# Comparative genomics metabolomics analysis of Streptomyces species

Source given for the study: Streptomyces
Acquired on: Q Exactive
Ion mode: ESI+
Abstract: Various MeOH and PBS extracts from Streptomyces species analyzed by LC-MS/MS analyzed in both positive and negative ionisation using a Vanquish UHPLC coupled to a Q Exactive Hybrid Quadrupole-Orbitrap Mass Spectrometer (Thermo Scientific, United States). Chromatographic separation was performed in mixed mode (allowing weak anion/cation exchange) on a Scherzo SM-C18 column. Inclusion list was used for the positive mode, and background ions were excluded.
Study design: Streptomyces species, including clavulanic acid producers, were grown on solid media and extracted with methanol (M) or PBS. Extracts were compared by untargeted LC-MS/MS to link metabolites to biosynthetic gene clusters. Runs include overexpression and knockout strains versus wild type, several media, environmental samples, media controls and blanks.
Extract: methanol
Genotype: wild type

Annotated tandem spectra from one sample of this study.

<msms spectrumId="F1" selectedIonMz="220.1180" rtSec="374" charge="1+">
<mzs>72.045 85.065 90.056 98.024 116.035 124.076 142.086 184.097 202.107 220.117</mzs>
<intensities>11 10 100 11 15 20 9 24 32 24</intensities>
<ann>"C3H6NO+ (C6H12O4 lost)" "C5H9O+ (C4H9NO4 lost)" "C3H8NO2+ (C6H10O3 lost)" "C4H4NO2+ (C5H14O3 lost)" "C4H6NO3+ (*C(=O)NCCC(=O)O)" "C7H10NO+ (C2H8O4 lost)" "C7H12NO2+ (C2H6O3 lost)" "C9H14NO3+ (2 H2O lost)" "C9H16NO4+ (H2O lost)" "C9H18NO5+ precursor"</ann>
</msms>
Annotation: pantothenic acid, C9H17NO5, [M+H]+, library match (level 2). SMILES CC(C)(CO)C(O)C(=O)NCCC(=O)O

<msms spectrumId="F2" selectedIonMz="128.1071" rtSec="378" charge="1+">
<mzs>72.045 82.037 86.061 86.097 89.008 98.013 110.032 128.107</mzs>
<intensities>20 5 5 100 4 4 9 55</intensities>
<ann>"C3H6NO+ (C4H8 lost)" "" "C4H8NO+ (C3H6 lost)" "C5H12N+ (C2H2O lost)" "" "" "" "C7H14NO+ precursor"</ann>
</msms>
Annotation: The ion is C7H14NO+.

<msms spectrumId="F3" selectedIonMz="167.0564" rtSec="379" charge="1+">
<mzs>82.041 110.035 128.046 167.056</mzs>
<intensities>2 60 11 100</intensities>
<ann>"C3H4N3+ (C3H3NO2 lost)" "C4H4N3O+ (C2H3NO lost)" "C4H6N3O2+ (C2HN lost)" "C6H7N4O2+ precursor"</ann>
</msms>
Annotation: Likely formula C6H6N4O2 ([M+H]+, ion C6H7N4O2+).
Chance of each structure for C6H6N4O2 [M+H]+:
  1-Methylxanthine, Cn1c(=O)[nH]c2nc[nH]c2c1=O 0.46
  3-imino-5-methylpyrrolo[3,4-c]pyrazole-4,6-diol, Cn1c(O)c2c(c1O)C(=N)N=N2 0.07
  2-methoxy-1,7-dihydropurin-6-one, COc1nc2nc[nH]c2c(=O)[nH]1 0.04
  something else 0.43

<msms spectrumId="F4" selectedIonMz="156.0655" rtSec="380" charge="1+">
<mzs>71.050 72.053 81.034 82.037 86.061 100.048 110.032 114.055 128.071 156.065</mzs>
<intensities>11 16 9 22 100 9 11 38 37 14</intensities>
<ann>"C4H7O+ (C3H3NO2 lost)" "" "C5H5O+ (C2H5NO2 lost)" "" "C4H8NO+ (C3H2O2 lost)" "" "" "C5H8NO2+ (C2H2O lost)" "C6H10NO2+ (CO lost)" "C7H10NO3+ precursor"</ann>
</msms>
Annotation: The ion is C7H10NO3+.

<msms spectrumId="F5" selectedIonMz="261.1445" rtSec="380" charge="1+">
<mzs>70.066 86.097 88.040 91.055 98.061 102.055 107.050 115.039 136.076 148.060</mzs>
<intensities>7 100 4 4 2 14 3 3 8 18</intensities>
<ann>"C4H8N+ (C7H13NO5 lost)" "C5H12N+ (C6H9NO5 lost)" "" "" "" "C4H8NO2+ (C7H13NO3 lost)" "C7H7O+ (C4H14N2O4 lost)" "" "C8H10NO+ (C3H11NO4 lost)" "C5H10NO4+ (C6H11NO lost)"</ann>
</msms>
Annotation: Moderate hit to Leu-Glu, CC(C)CC(N)C(=O)NC(CCC(=O)O)C(=O)O; C11H20N2O5 as [M+H]+. The formula is firmer than the structure. Alternative with the same formula: Isoleucylglutamate (CCC(C)C(N)C(=O)NC(CCC(=O)O)C(=O)O).

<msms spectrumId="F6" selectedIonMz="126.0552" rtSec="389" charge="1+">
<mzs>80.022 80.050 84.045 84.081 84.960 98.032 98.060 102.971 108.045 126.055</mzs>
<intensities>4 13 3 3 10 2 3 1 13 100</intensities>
<ann>"" "C5H6N+ (CH2O2 lost)" "C4H6NO+ (C2H2O lost)" "" "" "" "C5H8NO+ (CO lost)" "" "C6H6NO+ (H2O lost)" "C6H8NO2+ precursor"</ann>
</msms>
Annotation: Likely formula C6H7NO2 ([M+H]+, ion C6H8NO2+).
Chance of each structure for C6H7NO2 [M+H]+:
  4-aminobenzene-1,3-diol, Nc1ccc(O)cc1O 0.13
  4-Aminocatechol, Nc1ccc(O)c(O)c1 0.12
  3-aminobenzene-1,2-diol, Nc1cccc(O)c1O 0.07
  2-aminobenzene-1,3-diol, Nc1c(O)cccc1O 0.05
  aminohydroquinone, Nc1cc(O)ccc1O 0.04
  something else 0.59

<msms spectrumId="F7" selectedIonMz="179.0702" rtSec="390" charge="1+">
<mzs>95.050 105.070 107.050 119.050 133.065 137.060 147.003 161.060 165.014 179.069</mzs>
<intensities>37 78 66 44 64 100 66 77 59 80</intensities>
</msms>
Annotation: Not annotated.

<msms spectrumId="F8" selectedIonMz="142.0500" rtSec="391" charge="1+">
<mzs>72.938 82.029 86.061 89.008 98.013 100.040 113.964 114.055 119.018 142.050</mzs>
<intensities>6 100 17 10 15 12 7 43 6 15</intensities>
<ann>"" "C4H4NO+ (C2H4O2 lost)" "C4H8NO+ (C2O2 lost)" "" "" "C4H6NO2+ (C2H2O lost)" "" "C5H8NO2+ (CO lost)" "" "C6H8NO3+ precursor"</ann>
</msms>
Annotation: The ion is C6H8NO3+.

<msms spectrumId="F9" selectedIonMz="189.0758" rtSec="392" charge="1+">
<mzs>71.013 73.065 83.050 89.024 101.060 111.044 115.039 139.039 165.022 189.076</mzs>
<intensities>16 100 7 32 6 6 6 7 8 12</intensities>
<ann>"C3H3O2+ (C5H10O3 lost)" "C4H9O+ (C4H4O4 lost)" "C5H7O+ (C3H6O4 lost)" "C3H5O3+ (C5H8O2 lost)" "C5H9O2+ (C3H4O3 lost)" "C6H7O2+ (C2H6O3 lost)" "C5H7O3+ (C3H6O2 lost)" "C7H7O3+ (CH6O2 lost)" "" "C8H13O5+ precursor"</ann>
</msms>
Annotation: The ion is C8H13O5+.

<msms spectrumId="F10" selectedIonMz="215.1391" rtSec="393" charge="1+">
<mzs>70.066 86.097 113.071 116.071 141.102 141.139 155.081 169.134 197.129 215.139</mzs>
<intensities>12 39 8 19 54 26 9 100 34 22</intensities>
<ann>"C4H8N+ (C6H11NO3 lost)" "C5H12N+ (C5H7NO3 lost)" "C5H9N2O+ (C5H10O2 lost)" "C5H10NO2+ (C5H9NO lost)" "C7H13N2O+ (C3H6O2 lost)" "C8H17N2+ (C2H2O3 lost)" "C7H11N2O2+ (C3H8O lost)" "C9H17N2O+ (CH2O2 lost)" "C10H17N2O2+ (H2O lost)" "C10H19N2O3+ precursor"</ann>
</msms>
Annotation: Likely formula C10H18N2O3 ([M+H]+, ion C10H19N2O3+).

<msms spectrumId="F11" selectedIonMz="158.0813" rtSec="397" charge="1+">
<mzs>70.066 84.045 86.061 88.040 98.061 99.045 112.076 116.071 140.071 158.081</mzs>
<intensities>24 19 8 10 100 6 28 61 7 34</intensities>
<ann>"C4H8N+ (C3H4O3 lost)" "C4H6NO+ (C3H6O2 lost)" "C4H8NO+ (C3H4O2 lost)" "C3H6NO2+ (C4H6O lost)" "C5H8NO+ (C2H4O2 lost)" "" "C6H10NO+ (CH2O2 lost)" "C5H10NO2+ (C2H2O lost)" "C7H10NO2+ (H2O lost)" "C7H12NO3+ precursor"</ann>
</msms>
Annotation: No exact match. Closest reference: N-acetyl-dl-glutamic acid, CC(=O)NC(CCC(=O)O)C(=O)O ([M+H]+ 190.0710), shifted by -31.9898 (-O2). Ion C7H12NO3+, neutral C7H11NO3. Reads as two oxygens fewer. The scaffold is a hypothesis.

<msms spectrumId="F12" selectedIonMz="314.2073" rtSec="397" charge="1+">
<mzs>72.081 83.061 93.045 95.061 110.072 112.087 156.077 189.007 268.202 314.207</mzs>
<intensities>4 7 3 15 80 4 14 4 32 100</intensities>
<ann>"C4H10N+" "C4H7N2+" "C5H5N2+" "C5H7N2+" "C5H8N3+" "C5H10N3+" "C6H10N3O2+ (C9H18O2 lost)" "" "C14H26N3O2+ (CH2O2 lost)" "C15H28N3O4+ precursor"</ann>
</msms>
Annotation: The ion is C15H28N3O4+.

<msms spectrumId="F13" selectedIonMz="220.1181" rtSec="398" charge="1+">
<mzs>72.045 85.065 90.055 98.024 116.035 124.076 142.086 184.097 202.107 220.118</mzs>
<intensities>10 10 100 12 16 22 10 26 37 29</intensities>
<ann>"C3H6NO+ (C6H12O4 lost)" "C5H9O+ (C4H9NO4 lost)" "C3H8NO2+ (C6H10O3 lost)" "C4H4NO2+ (C5H14O3 lost)" "C4H6NO3+ (*C(=O)NCCC(=O)O)" "C7H10NO+ (C2H8O4 lost)" "C7H12NO2+ (C2H6O3 lost)" "C9H14NO3+ (2 H2O lost)" "C9H16NO4+ (H2O lost)" "C9H18NO5+ precursor"</ann>
</msms>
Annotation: Putatively pantothenic acid (C9H17NO5, [M+H]+): CC(C)(CO)C(O)C(=O)NCCC(=O)O

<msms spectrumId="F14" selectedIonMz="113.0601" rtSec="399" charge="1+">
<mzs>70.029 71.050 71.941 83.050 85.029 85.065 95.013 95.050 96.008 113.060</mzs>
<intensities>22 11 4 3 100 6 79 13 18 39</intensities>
<ann>"" "C4H7O+ (C2H2O lost)" "" "" "C4H5O2+ (C2H4 lost)" "C5H9O+ (CO lost)" "" "C6H7O+ (H2O lost)" "" "C6H9O2+ precursor"</ann>
</msms>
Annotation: The ion is C6H9O2+.

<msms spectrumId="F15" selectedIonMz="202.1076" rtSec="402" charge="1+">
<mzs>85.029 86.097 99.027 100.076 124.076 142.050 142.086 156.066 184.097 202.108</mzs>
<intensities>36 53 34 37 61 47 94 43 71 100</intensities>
<ann>"C4H5O2+ (C5H11NO2 lost)" "C5H12N+ (C4H4O4 lost)" "" "C5H10NO+ (C4H6O3 lost)" "C7H10NO+ (C2H6O3 lost)" "C6H8NO3+ (C3H8O lost)" "C7H12NO2+ (C2H4O2 lost)" "C7H10NO3+ (C2H6O lost)" "C9H14NO3+ (H2O lost)" "C9H16NO4+ precursor"</ann>
</msms>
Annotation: The ion is C9H16NO4+.

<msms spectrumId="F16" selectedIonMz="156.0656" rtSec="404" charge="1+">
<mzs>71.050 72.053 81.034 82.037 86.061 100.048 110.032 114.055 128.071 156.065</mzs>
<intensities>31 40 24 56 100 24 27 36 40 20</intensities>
<ann>"C4H7O+ (C3H3NO2 lost)" "" "C5H5O+ (C2H5NO2 lost)" "" "C4H8NO+ (C3H2O2 lost)" "" "" "C5H8NO2+ (C2H2O lost)" "C6H10NO2+ (CO lost)" "C7H10NO3+ precursor"</ann>
</msms>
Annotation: The ion is C7H10NO3+.

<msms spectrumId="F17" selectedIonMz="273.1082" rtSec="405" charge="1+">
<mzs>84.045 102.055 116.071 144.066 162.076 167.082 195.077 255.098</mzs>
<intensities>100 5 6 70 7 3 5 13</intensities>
<ann>"C4H6NO+ (C7H11NO5 lost)" "C4H8NO2+ (C7H9NO4 lost)" "C5H10NO2+ (C6H7NO4 lost)" "C6H10NO3+ (C5H7NO3 lost)" "C6H12NO4+ (C5H5NO2 lost)" "" "C9H11N2O3+ (C2H6O3 lost)" "C11H15N2O5+ (H2O lost)"</ann>
</msms>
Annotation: The ion is C11H17N2O6+.

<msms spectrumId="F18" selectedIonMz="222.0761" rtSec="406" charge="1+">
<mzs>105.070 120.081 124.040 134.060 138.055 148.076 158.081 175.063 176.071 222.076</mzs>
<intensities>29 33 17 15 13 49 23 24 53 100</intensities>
<ann>"C8H9+ (C3H3NO4 lost)" "C8H10N+ (C3H2O4 lost)" "C6H6NO2+ (C5H6O2 lost)" "C8H8NO+ (C3H4O3 lost)" "C7H8NO2+ (C4H4O2 lost)" "C9H10NO+ (C2H2O3 lost)" "" "C10H9NO2+•" "C10H10NO2+ (CH2O2 lost)" "C11H12NO4+ precursor"</ann>
</msms>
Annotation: Likely formula C11H11NO4 ([M+H]+, ion C11H12NO4+).

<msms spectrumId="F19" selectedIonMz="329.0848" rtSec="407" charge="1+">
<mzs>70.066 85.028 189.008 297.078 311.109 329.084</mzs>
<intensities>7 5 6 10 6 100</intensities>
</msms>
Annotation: Unknown.

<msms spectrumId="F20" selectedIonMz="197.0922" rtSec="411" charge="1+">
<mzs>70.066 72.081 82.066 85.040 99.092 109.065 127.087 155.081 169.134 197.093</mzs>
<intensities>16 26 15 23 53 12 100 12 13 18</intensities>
<ann>"C4H8N+ (C5H5NO3 lost)" "C4H10N+ (C5H3NO3 lost)" "C5H8N+ (C4H5NO3 lost)" "C3H5N2O+ (C6H8O2 lost)" "C5H11N2+ (C4H2O3 lost)" "C7H9O+ (C2H4N2O2 lost)" "C6H11N2O+ (C3H2O2 lost)" "C7H11N2O2+ (C2H2O lost)" "" "C9H13N2O3+ precursor"</ann>
</msms>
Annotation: The ion is C9H13N2O3+.

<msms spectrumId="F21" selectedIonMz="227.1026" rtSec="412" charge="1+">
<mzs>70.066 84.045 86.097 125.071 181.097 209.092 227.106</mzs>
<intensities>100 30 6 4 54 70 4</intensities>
<ann>"C4H8N+ (C6H7NO4 lost)" "C4H6NO+ (C6H9NO3 lost)" "C5H12N+ (C5H3NO4 lost)" "C6H9N2O+ (C4H6O3 lost)" "C9H13N2O2+ (CH2O2 lost)" "C10H13N2O3+ (H2O lost)" ""</ann>
</msms>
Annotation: Likely formula C10H14N2O4 ([M+H]+, ion C10H15N2O4+).
Chance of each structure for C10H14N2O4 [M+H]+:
  Cyclo(Pro-Glu), O=C(O)CCC1NC(=O)C2CCCN2C1=O 0.58
  CC(C(=O)O)N1CC(=O)N2CCCC2C1=O 0.04
  something else 0.38

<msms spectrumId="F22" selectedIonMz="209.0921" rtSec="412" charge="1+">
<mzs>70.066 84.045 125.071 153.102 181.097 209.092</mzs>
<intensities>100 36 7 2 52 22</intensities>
<ann>"C4H8N+ (C6H5NO3 lost)" "C4H6NO+ (C6H7NO2 lost)" "C6H9N2O+ (C4H4O2 lost)" "" "C9H13N2O2+ (CO lost)" "C10H13N2O3+ precursor"</ann>
</msms>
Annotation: The ion is C10H13N2O3+.
Chance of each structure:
  1,7-diazatricyclo[7.3.0.03,7]dodecane-2,6,8-trione, O=C1C2CCC(=O)N2C(=O)C2CCCN12 as [M+H]+ 0.21
  Cyclo(Pro-Glu), O=C(O)CCC1NC(=O)C2CCCN2C1=O as [M+H-H2O]+ 0.10
  PyroGlu-Pro, O=C1CCC(C(=O)N2CCCC2C(=O)O)N1 as [M+H-H2O]+ 0.06
  something else 0.63

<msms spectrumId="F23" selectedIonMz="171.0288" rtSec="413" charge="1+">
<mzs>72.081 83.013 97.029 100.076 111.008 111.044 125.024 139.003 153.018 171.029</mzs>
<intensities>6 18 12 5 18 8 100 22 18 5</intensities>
<ann>"" "C4H3O2+ (C3H4O3 lost)" "C5H5O2+ (C2H2O3 lost)" "" "C5H3O3+ (C2H4O2 lost)" "" "C6H5O3+ (CH2O2 lost)" "" "C7H5O4+ (H2O lost)" "C7H7O5+ precursor"</ann>
</msms>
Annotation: The ion is C7H7O5+.

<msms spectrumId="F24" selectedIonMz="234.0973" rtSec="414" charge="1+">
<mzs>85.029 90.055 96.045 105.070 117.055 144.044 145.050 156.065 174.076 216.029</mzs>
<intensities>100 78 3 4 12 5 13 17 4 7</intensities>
<ann>"C4H5O2+ (C5H11NO4 lost)" "C3H8NO2+ (C6H8O4 lost)" "" "" "C5H9O3+ (C4H7NO3 lost)" "C9H6NO+ (H10O5 lost)" "C6H9O4+ (C3H7NO2 lost)" "C7H10NO3+ (C2H6O3 lost)" "C7H12NO4+ (C2H4O2 lost)" ""</ann>
</msms>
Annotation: Likely formula C9H15NO6 ([M+H]+, ion C9H16NO6+).

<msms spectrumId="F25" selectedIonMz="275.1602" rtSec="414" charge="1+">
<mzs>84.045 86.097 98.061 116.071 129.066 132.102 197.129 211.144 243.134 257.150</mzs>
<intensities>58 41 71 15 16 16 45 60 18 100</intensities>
<ann>"C4H6NO+ (C8H17NO4 lost)" "C5H12N+ (C7H11NO5 lost)" "C5H8NO+ (C7H15NO4 lost)" "C5H10NO2+ (C7H13NO3 lost)" "C5H9N2O2+ (C7H14O3 lost)" "C6H14NO2+ (C6H9NO3 lost)" "C10H17N2O2+ (C2H6O3 lost)" "C11H19N2O2+ (CH2O2 + H2O lost)" "C11H19N2O4+ (CH4O lost)" "C12H21N2O4+ (H2O lost)"</ann>
</msms>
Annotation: Likely formula C12H22N2O5 ([M+H]+, ion C12H23N2O5+). Likely class: Carboxylic acids and derivatives.

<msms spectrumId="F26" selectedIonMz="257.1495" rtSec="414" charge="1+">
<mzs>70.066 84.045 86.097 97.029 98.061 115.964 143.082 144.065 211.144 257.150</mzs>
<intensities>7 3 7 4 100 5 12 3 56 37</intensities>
<ann>"C4H8N+ (C8H13NO4 lost)" "" "C5H12N+ (C7H9NO4 lost)" "" "C5H8NO+ (C7H13NO3 lost)" "" "C6H11N2O2+ (C6H10O2 lost)" "" "C11H19N2O2+ (CH2O2 lost)" "C12H21N2O4+ precursor"</ann>
</msms>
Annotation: The ion is C12H21N2O4+. Co-elutes with F25, which gives this ion as a fragment: possibly formed in the source.

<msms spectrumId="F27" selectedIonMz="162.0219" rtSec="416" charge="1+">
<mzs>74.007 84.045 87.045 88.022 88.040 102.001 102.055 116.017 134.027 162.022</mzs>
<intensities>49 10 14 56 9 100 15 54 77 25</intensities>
<ann>"C2H4NS+ (C3H4O3 lost)" "C4H6NO+ (CH2O2S lost)" "C4H7O2+ (CHNOS lost)" "C3H6NS+ (C2H2O3 lost)" "C3H6NO2+ (C2H2OS lost)" "C3H4NOS+ (C2H4O2 lost)" "C4H8NO2+ (COS lost)" "C4H6NOS+ (CH2O2 lost)" "C4H8NO2S+ (CO lost)" "C5H8NO3S+ precursor"</ann>
</msms>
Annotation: The ion is C5H8NO3S+.

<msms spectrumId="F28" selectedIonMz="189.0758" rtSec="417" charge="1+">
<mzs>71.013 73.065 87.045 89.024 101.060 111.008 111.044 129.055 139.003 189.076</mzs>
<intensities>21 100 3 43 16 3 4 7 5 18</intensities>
<ann>"C3H3O2+ (C5H10O3 lost)" "C4H9O+ (C4H4O4 lost)" "" "C3H5O3+ (C5H8O2 lost)" "C5H9O2+ (C3H4O3 lost)" "" "C6H7O2+ (C2H6O3 lost)" "C6H9O3+ (C2H4O2 lost)" "" "C8H13O5+ precursor"</ann>
</msms>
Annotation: The ion is C8H13O5+.

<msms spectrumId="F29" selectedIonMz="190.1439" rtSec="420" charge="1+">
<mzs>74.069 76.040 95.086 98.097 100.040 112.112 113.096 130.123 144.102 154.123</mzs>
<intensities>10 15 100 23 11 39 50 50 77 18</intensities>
<ann>"" "C2H6NO2+ (C7H14O lost)" "C7H11+ (C2H9NO3 lost)" "C6H12N+ (C3H8O3 lost)" "C4H6NO2+ (C5H14O lost)" "C7H14N+ (C2H6O3 lost)" "C7H13O+ (C2H7NO2 lost)" "C7H16NO+ (C2H4O2 lost)" "C7H14NO2+ (C2H6O lost)" "C9H16NO+ (2 H2O lost)"</ann>
</msms>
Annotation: The ion is C9H20NO3+.

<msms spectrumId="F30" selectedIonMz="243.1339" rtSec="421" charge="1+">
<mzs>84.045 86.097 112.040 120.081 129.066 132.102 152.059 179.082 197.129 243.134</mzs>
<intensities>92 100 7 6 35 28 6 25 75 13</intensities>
<ann>"C4H6NO+ (C7H13NO3 lost)" "C5H12N+ (C6H7NO4 lost)" "" "" "C5H9N2O2+ (C6H10O2 lost)" "C6H14NO2+ (C5H5NO2 lost)" "" "" "C10H17N2O2+ (CH2O2 lost)" "C11H19N2O4+ precursor"</ann>
</msms>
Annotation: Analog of Pyroglutamylvaline (CC(C)C(NC(=O)C1CCC(=O)N1)C(=O)O); mass difference +14.0157, +CH2. Formula C11H18N2O4, [M+H]+. The scaffold is a hypothesis.
